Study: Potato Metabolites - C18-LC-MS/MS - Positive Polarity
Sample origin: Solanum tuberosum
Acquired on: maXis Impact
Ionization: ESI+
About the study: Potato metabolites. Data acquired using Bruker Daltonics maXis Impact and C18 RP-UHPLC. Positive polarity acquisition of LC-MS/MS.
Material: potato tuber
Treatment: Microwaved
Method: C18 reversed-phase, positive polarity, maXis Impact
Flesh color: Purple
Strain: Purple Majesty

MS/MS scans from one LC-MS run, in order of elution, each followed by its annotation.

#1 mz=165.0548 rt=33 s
# major, over 50%
123.044 [C7H7O2+],95.049 [C6H7O+]
# moderate, 10 to 50%
120.053,119.049 [C8H7O+],103.054 [C8H7+],96.054,91.054 [C7H7+],77.038 [C6H5+]
# minor, up to 10%
124.047,107.046,94.040,92.058,88.042
Interpretation: Composition C9H9O3+; not identified further.

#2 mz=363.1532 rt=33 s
# major, over 50%
182.081 [C9H12NO3+],165.054 [C9H9O3+],136.075 [C8H10NO+]
# moderate, 10 to 50%
147.043 [C9H7O2+],123.043 [C7H7O2+],119.048 [C8H7O+]
# minor, up to 10%
183.083,166.057,137.078
Interpretation: Composition C18H23N2O6+; not identified further. Class: Carboxylic acids and derivatives.

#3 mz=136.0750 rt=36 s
# major, over 50%
107.049 [C7H7O+],91.054 [C7H7+]
# moderate, 10 to 50%
118.063,103.053,92.055
# minor, up to 10%
121.062,119.046,117.055,109.064 [C7H9O+],108.054,106.066 [C7H8N+],102.047,94.042,93.063
Interpretation: Composition C8H10NO+; not identified further.

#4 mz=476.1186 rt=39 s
# major, over 50%
163.038 [C9H7O3+]
# moderate, 10 to 50%
164.042,152.056 [C4H10NO5+]
# minor, up to 10%
346.051,165.051,145.027,139.038 [C7H7O3+],135.040,123.043 [C7H7O2+]
Interpretation: C19H26NO11S+; most likely C19H25NO11S as [M+H]+. No structure assigned.

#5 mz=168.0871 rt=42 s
# major, over 50%
126.065 [C5H8N3O+]
# moderate, 10 to 50%
151.060 [C6H7N4O+],124.049 [C5H6N3O+],109.039,98.071 [C4H8N3+]
# minor, up to 10%
127.067,127.048,97.039 [C4H5N2O+],94.040 [C4H4N3+]
Interpretation: C6H10N5O+; most likely C6H9N5O as [M+H]+. No structure assigned. Class: Diazines.

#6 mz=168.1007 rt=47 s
# major, over 50%
91.054 [C7H7+]
# moderate, 10 to 50%
151.074 [C9H11O2+],136.051,126.066,119.049 [C8H7O+],107.048 [C7H7O+],92.057
# minor, up to 10%
137.055,135.043,127.052,120.052,108.055,95.051,81.047
Interpretation: Composition C9H14NO2+; not identified further.

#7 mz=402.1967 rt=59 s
# major, over 50%
145.050 [C6H9O4+]
# moderate, 10 to 50%
212.088,163.060 [C6H11O5+],127.039 [C6H7O3+],109.030,98.034,97.029 [C5H5O2+],85.028 [C4H5O2+]
# minor, up to 10%
231.040,166.089,146.053,136.057,115.037,81.031
Interpretation: C15H32NO11+; most likely C15H28O11 as [M+NH4]+. No structure assigned. Class: Organooxygen compounds.
Ranked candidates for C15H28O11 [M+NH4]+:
- CCCOC1OC(CO)C(OC2OC(CO)C(O)C(O)C2O)C(O)C1O (22%)
- CCCOC1C(O)OC(CO)C(OC2OC(CO)C(O)C(O)C2O)C1O (8%)
- CC(C)OCC1OC(CO)(OC2OC(CO)C(O)C(O)C2O)C(O)C1O (6%)
- CC(C)OC1OC(CO)C(O)C(O)C1OC1OC(CO)C(O)C(O)C1O (4%)
- none of these (60%)

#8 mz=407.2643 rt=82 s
# major, over 50%
220.097 [C12H14NO3+],163.038 [C9H7O3+]
# moderate, 10 to 50%
407.265 [precursor],291.169 [C16H23N2O3+],221.101,171.150 [C9H19N2O+],100.076 [C5H10NO+]
# minor, up to 10%
389.256 [C21H33N4O3+],293.190,292.173,219.125 [C11H15N4O+],164.041,129.139 [C7H17N2+],101.079
Interpretation: C21H35N4O4+; most likely C21H34N4O4 as [M+H]+. No structure assigned.
